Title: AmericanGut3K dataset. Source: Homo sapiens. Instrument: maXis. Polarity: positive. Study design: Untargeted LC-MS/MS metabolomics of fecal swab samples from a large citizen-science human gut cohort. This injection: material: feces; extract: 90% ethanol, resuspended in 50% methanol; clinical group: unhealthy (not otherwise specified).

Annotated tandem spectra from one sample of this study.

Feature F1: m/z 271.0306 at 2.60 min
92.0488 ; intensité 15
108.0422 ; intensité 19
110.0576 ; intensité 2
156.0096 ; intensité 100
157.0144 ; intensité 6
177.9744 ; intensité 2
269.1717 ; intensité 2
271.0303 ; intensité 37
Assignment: [M+H]+, C9H10N4O2S2, Cc1nnc(NS(=O)(=O)c2ccc(N)cc2)s1, sulfamethizole [level 2].
Peaks: 92.0488 C6H6N+ (piece *c1ccc(N)cc1) | 108.0422 C4H4N4+• | 156.0096 C4H4N4OS+• | 271.0303 C9H11N4O2S2+ (precursor)

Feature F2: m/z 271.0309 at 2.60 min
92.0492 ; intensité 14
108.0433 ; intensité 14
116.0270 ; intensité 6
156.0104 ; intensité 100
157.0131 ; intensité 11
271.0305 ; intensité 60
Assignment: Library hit: sulfamethizole; C9H10N4O2S2; [M+H]+; N(c1nnc(C)s1)S(=O)(=O)c1ccc(N)cc1. (Benzenoids / Benzene and substituted derivatives).
Peaks: 92.0492 C6H6N+ (piece *c1ccc(N)cc1) | 108.0433 C6H6NO+ | 116.0270 C3H6N3S+ | 156.0104 C6H6NO2S+ (piece *S(=O)(=O)c1ccc(N)cc1) | 271.0305 C9H11N4O2S2+ (precursor)

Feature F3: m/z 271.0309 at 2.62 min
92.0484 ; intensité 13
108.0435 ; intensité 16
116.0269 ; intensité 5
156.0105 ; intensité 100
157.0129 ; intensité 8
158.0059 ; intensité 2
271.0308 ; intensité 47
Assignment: Neutral formula C9H10N4O2S2 ([M+H]+); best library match sulfamethizole, SMILES Cc1nnc(NS(=O)(=O)c2ccc(N)cc2)s1.
Peaks: 92.0484 C6H6N+ (piece *c1ccc(N)cc1) | 108.0435 C6H6NO+ | 116.0269 C3H6N3S+ | 156.0105 C6H6NO2S+ (piece *S(=O)(=O)c1ccc(N)cc1) | 271.0308 C9H11N4O2S2+ (precursor)

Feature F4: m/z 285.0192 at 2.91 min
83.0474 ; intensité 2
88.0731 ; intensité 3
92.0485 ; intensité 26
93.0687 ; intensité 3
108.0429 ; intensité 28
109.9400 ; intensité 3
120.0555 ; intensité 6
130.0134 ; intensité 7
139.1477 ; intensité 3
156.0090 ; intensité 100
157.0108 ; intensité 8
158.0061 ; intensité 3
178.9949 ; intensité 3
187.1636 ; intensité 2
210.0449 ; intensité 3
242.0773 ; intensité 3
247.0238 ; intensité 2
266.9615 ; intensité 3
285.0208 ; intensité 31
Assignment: C10H9ClN4O2S, [M+H]+: Sulfachloropyridazine or an isomer (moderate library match). Nc1ccc(S(=O)(=O)Nc2ccc(Cl)nn2)cc1 Ambiguous: Sulfaclozine (Nc1ccc(S(=O)(=O)Nc2cncc(Cl)n2)cc1) fits too. Belongs to Benzene and substituted derivatives.
Peaks: 92.0485 C6H6N+ | 108.0429 C4H4N4+• | 120.0555 C6H6N3+ | 285.0208 C10H10ClN4O2S+ (precursor)

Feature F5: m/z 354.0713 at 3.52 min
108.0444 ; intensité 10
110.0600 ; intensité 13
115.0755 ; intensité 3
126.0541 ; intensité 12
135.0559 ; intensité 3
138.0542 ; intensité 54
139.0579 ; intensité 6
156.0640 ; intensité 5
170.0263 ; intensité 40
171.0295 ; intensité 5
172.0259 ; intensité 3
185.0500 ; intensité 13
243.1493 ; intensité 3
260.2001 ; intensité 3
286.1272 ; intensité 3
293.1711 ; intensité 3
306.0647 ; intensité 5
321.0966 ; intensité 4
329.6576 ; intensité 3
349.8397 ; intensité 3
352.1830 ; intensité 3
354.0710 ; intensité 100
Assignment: [M+H]+ of C15H13F2N3O3S. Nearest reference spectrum 4'-O-Demethyl pantoprazole sulfide, COc1c(CSc2nc3ccc(OC(F)F)cc3[nH]2)[nH]ccc1=O; the fit is partial, so an isomer is as likely.
Peaks: 126.0541 C6H8NO2+ | 138.0542 C7H8NO2+ | 170.0263 C7H8NO2S+ | 185.0500 C11H6FN2+ | 354.0710 C15H14F2N3O3S+ (precursor)

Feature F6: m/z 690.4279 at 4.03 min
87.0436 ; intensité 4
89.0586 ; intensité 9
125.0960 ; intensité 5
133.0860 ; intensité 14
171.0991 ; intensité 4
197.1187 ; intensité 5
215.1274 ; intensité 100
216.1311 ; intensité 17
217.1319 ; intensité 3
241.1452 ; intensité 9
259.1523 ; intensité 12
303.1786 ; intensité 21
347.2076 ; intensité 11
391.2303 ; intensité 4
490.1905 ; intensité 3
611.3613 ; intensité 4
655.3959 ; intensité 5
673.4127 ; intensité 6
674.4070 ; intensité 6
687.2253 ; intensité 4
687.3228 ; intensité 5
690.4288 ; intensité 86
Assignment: Ion C31H64NO15+, likely [M+NH4]+ of C31H60O15; structure open. Estimated probability 0.90.
Chance of each structure for C31H60O15 [M+NH4]+: O=C(O)CCCCCCCC(=O)OCCOCCOCCOCCOCCOCCOCCOCCOCCOCCOCCO (in silico): 0.19 | something else: 0.81
Peaks: 89.0586 C4H9O2+ | 125.0960 C8H13O+ | 133.0860 C6H13O3+ | 215.1274 C11H19O4+ | 259.1523 C13H23O5+ | 303.1786 C15H27O6+ | 690.4288 C31H64NO15+ (precursor)

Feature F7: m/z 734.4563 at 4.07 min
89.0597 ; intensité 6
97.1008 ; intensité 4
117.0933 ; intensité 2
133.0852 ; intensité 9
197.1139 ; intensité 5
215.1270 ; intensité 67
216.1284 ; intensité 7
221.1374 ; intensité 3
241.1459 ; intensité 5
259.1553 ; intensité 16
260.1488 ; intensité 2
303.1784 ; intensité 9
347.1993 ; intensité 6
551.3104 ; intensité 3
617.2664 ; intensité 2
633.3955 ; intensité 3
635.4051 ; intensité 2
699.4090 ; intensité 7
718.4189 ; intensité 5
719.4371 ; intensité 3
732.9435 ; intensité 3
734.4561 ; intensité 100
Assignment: Ion formula C33H68NO16+; adduct and structure open. Estimated probability 0.95.
Peaks: 89.0597 C4H9O2+ | 97.1008 C7H13+ | 133.0852 C6H13O3+ | 215.1270 C11H19O4+ | 221.1374 C10H21O5+ | 259.1553 C16H21NO2+• | 303.1784 C15H27O6+ | 347.1993 C24H27O2+ | 718.4189 C32H64NO16+ | 734.4561 C33H68NO16+ (precursor)

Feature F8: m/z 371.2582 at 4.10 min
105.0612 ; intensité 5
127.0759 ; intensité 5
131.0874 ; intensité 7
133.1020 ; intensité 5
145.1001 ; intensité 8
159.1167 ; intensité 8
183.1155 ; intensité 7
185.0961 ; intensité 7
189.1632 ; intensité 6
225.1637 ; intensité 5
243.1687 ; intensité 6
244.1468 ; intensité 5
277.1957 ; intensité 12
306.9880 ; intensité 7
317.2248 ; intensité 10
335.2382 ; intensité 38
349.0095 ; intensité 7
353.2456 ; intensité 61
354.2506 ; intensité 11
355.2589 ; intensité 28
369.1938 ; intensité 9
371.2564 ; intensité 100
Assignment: Ion formula C24H35O3+; adduct and structure open. Likely class: Steroids and steroid derivatives. Estimated probability 1.00.
Chance of each structure: 3-oxochola-4,6-dien-24-oate, CC(CCC(=O)O)C1CCC2C3C=CC4=CC(=O)CCC4(C)C3CCC12C as [M+H]+: 0.30 | 3,12-Diketocholanic acid, CC(CCC(=O)O)C1CCC2C3CCC4CC(=O)CCC4(C)C3CC(=O)C12C as [M+H-H2O]+: 0.16 | 3,7-Diketocholanic acid, CC(CCC(=O)O)C1CCC2C3C(=O)CC4CC(=O)CCC4(C)C3CCC12C as [M+H-H2O]+: 0.08 | 3,6-Diketocholanic acid, CC(CCC(=O)O)C1CCC2C3CC(=O)C4CC(=O)CCC4(C)C3CCC12C as [M+H-H2O]+: 0.05 | C=CCC(C)C1CCC2C3C(=O)CC4CC(=O)CCC4(C)C3CC(=O)C12C as [M+H]+: 0.03 | something else: 0.38
Peaks: 127.0759 C7H11O2+ | 145.1001 C11H13+ | 159.1167 C12H15+ | 183.1155 C14H15+ | 185.0961 C13H13O+ | 189.1632 C14H21+ | 225.1637 C17H21+ | 277.1957 C21H25+ | 317.2248 C24H29+ | 335.2382 C24H31O+ | 353.2456 C24H33O2+ | 371.2564 C24H35O3+ (precursor)

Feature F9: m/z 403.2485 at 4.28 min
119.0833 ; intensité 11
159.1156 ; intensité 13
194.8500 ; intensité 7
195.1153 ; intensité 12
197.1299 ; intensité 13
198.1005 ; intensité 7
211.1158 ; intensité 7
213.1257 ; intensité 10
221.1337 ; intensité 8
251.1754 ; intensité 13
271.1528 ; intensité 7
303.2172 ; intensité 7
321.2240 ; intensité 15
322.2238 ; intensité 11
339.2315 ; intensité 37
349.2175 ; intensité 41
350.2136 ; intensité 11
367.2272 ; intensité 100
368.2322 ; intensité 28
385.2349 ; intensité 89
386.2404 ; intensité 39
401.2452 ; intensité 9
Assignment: [M+H]+ of C24H34O5. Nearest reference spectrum Dehydrocholic acid, CC(CCC(=O)O)C1CCC2C3C(=O)CC4CC(=O)CCC4(C)C3CC(=O)C12C; the fit is partial, so an isomer is as likely.
Peaks: 159.1156 C12H15+ | 195.1153 C15H15+ | 213.1257 C15H17O+ | 339.2315 C23H31O2+ | 349.2175 C24H29O2+ | 367.2272 C24H31O3+ | 385.2349 C24H33O4+

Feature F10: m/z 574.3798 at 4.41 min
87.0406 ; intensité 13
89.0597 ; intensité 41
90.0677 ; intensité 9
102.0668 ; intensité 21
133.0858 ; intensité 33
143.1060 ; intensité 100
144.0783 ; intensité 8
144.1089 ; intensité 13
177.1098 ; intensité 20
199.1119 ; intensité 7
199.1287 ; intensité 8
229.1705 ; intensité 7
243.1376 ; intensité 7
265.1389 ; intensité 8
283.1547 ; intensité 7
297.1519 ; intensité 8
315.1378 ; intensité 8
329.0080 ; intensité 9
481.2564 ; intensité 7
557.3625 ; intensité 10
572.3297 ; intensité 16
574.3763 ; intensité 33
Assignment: Ion formula C26H56NO12+; adduct and structure open. Estimated probability 0.95.
Peaks: 89.0597 C4H9O2+ | 133.0858 C6H13O3+ | 143.1060 C8H15O2+ | 199.1119 C14H15O+ | 243.1376 C16H19O2+ | 283.1547 C15H23O5+ | 297.1519 C12H25O8+ | 574.3763 C26H56NO12+ (precursor)

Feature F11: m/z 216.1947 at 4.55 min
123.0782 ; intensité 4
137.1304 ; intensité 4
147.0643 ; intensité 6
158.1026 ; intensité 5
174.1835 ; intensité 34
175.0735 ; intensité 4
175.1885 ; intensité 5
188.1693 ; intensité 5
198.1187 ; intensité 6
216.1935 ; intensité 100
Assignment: Unknown.

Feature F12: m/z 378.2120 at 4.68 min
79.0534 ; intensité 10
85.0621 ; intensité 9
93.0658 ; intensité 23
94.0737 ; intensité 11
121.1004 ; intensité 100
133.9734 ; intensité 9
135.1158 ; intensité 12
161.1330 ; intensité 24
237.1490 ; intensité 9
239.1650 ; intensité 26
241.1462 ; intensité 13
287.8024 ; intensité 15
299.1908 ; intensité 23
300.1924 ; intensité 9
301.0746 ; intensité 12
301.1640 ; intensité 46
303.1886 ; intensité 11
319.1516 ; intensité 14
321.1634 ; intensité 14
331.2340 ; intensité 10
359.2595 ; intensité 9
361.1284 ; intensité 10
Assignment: Ion C17H32NO8+, likely [M+NH4]+ of C17H28O8; structure open. Likely class: Carboxylic acids and derivatives. Estimated probability 0.90.
Chance of each structure for C17H28O8 [M+NH4]+: [5-acetyloxy-3,3-bis(2-acetyloxyethyl)pentyl] acetate, CC(=O)OCCC(CCOC(C)=O)(CCOC(C)=O)CCOC(C)=O: 0.14 | 4,6,8-triacetyloxynonan-2-yl acetate, CC(=O)OC(C)CC(CC(CC(C)OC(C)=O)OC(C)=O)OC(C)=O: 0.11 | [(2R,3R,4R,5S)-3,4,5-triacetyloxynonan-2-yl] acetate, CCCCC(OC(C)=O)C(OC(C)=O)C(OC(C)=O)C(C)OC(C)=O: 0.06 | CC(=O)OCC(CCCCCC(COC(C)=O)OC(C)=O)OC(C)=O (in silico): 0.03 | something else: 0.66
Peaks: 79.0534 C6H7+ | 121.1004 C9H13+ | 135.1158 C10H15+ | 161.1330 C12H17+ | 237.1490 C14H21O3+ | 239.1650 C14H23O3+ | 241.1462 C16H19NO+• | 301.1640 C15H25O6+

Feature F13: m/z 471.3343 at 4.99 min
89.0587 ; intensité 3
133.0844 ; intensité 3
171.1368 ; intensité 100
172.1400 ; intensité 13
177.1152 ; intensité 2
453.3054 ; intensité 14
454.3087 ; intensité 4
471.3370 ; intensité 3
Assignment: No annotation.

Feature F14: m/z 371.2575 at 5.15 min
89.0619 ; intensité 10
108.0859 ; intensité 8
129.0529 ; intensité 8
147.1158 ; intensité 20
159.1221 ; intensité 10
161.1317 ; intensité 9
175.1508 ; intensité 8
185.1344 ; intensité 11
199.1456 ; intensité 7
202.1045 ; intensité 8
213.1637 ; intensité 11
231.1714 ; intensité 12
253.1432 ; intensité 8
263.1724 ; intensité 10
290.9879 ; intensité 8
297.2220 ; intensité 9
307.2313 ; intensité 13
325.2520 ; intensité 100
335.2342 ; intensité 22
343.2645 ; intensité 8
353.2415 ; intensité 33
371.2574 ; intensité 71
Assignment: Ion formula C24H35O3+; adduct and structure open. May be an in-source fragment. Estimated probability 0.99.
Peaks: 147.1158 C11H15+ | 161.1317 C12H17+ | 213.1637 C16H21+ | 297.2220 C21H29O+ | 325.2520 C23H33O+ | 335.2342 C24H31O+ | 343.2645 C23H35O2+ | 371.2574 C24H35O3+ (precursor)

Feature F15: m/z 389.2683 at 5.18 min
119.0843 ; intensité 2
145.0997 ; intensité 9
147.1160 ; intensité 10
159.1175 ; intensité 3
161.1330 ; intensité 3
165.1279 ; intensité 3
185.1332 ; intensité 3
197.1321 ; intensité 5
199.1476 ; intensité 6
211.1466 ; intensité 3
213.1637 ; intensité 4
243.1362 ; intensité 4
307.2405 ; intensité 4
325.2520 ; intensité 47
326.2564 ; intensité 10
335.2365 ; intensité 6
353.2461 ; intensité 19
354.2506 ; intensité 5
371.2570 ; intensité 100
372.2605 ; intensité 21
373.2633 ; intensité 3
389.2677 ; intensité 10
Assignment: Ion formula C24H37O4+; adduct and structure open. Estimated probability 1.00.
Peaks: 147.1160 C11H15+ | 197.1321 C15H17+ | 199.1476 C15H19+ | 213.1637 C16H21+ | 325.2520 C23H33O+ | 335.2365 C24H31O+ | 353.2461 C24H33O2+ | 371.2570 C24H35O3+ | 389.2677 C24H37O4+ (precursor)

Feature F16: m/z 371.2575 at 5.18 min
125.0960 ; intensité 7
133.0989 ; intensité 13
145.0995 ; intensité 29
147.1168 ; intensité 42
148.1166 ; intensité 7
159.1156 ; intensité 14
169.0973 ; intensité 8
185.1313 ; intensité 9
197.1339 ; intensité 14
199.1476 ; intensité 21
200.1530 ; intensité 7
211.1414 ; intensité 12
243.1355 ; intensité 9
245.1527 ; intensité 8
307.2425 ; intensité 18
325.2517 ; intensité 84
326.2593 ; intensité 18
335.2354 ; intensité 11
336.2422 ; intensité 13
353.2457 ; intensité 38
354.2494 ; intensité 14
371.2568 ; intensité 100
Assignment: Ion formula C24H35O3+; adduct and structure open. Likely class: Steroids and steroid derivatives. May be an in-source fragment. Estimated probability 1.00.
Peaks: 125.0960 C8H13O+ | 147.1168 C11H15+ | 159.1156 C12H15+ | 185.1313 C14H17+ | 199.1476 C15H19+ | 245.1527 C16H21O2+ | 307.2425 C23H31+ | 325.2517 C23H33O+ | 326.2593 C23H34O+• | 335.2354 C24H31O+ | 336.2422 C24H32O+• | 353.2457 C24H33O2+ | 371.2568 C24H35O3+ (precursor)

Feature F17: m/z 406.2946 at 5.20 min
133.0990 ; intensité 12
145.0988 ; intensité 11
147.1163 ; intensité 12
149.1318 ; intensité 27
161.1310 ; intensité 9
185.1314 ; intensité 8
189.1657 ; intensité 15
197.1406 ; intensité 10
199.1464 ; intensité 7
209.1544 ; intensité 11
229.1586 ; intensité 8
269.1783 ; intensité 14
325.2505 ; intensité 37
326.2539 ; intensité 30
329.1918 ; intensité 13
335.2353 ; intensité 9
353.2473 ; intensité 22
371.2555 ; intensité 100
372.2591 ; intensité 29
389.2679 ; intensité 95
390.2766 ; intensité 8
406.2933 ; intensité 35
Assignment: Ion C24H40NO4+, likely [M+NH4]+ of C24H36O4; structure open. Likely class: Steroids and steroid derivatives. Estimated probability 0.95.
Chance of each structure for C24H36O4 [M+NH4]+: 3,12-Diketocholanic acid, CC(CCC(=O)O)C1CCC2C3CCC4CC(=O)CCC4(C)C3CC(=O)C12C: 0.40 | 3,7-Diketocholanic acid, CC(CCC(=O)O)C1CCC2C3C(=O)CC4CC(=O)CCC4(C)C3CCC12C: 0.03 | something else: 0.57
Peaks: 147.1163 C11H15+ | 149.1318 C11H17+ | 185.1314 C14H17+ | 199.1464 C15H19+ | 209.1544 C13H21O2+ | 229.1586 C16H21O+ | 325.2505 C23H33O+ | 335.2353 C24H31O+ | 353.2473 C24H33O2+ | 371.2555 C24H35O3+ | 389.2679 C24H37O4+ | 406.2933 C24H40NO4+ (precursor)

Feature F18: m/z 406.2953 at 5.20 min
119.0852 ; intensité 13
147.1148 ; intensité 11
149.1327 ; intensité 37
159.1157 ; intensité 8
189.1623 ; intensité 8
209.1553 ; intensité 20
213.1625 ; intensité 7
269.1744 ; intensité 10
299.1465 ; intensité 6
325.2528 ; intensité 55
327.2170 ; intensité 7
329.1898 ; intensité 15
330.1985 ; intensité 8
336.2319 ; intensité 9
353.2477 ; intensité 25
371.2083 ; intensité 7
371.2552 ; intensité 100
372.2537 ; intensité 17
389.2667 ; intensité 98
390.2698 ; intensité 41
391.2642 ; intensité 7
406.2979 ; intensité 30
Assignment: Ion formula C24H40NO4+; adduct and structure open. Estimated probability 1.00.
Peaks: 119.0852 C9H11+ | 149.1327 C11H17+ | 159.1157 C12H15+ | 189.1623 C14H21+ | 213.1625 C16H21+ | 269.1744 C15H25O4+ | 325.2528 C23H33O+ | 336.2319 C23H30NO+ | 353.2477 C24H33O2+ | 371.2552 C24H35O3+ | 372.2537 C23H34NO3+ | 389.2667 C24H37O4+ | 406.2979 C24H40NO4+ (precursor)

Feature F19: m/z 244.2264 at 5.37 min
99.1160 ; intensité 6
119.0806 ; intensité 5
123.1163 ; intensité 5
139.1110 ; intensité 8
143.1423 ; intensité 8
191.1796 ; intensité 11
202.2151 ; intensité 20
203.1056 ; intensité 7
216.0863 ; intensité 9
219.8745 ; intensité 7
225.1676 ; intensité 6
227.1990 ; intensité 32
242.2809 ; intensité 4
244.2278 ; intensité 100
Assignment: Ion formula C14H30NO2+; adduct and structure open. Estimated probability 0.94.
Chance of each structure: gamma-Tetradecalactone, CCCCCCCCCCC1CCC(=O)O1 as [M+NH4]+: 0.11 | delta-Tetradecalactone, CCCCCCCCCC1CCCC(=O)O1 as [M+NH4]+: 0.10 | methyl 3-(2-aminopropan-2-yl)-3-methylnonanoate, CCCCCCC(C)(CC(=O)OC)C(C)(C)N as [M+H]+: 0.07 | something else: 0.72
Peaks: 99.1160 C7H15+ | 123.1163 C9H15+ | 143.1423 C9H19O+ | 191.1796 C14H23+ | 202.2151 C12H28NO+ | 227.1990 C14H27O2+ | 244.2278 C14H30NO2+ (precursor)

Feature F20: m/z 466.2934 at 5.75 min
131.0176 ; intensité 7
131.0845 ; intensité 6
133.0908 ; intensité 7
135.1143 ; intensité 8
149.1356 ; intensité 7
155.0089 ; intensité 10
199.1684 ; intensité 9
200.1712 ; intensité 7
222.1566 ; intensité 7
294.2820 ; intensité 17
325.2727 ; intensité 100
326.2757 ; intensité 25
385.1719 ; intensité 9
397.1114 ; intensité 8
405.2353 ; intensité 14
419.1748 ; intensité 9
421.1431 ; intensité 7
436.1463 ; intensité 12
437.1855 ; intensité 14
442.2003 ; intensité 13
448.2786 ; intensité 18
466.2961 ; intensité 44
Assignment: Level 3: LPE 17:1 | C22H44NO7P | [M+H]+. The chain is known only by its carbons and double bonds.
Peaks: 131.0845 C10H11+ | 199.1684 C12H23O2+ | 325.2727 C20H37O3+ | 448.2786 C22H43NO6P+ | 466.2961 C22H45NO7P+ (precursor)
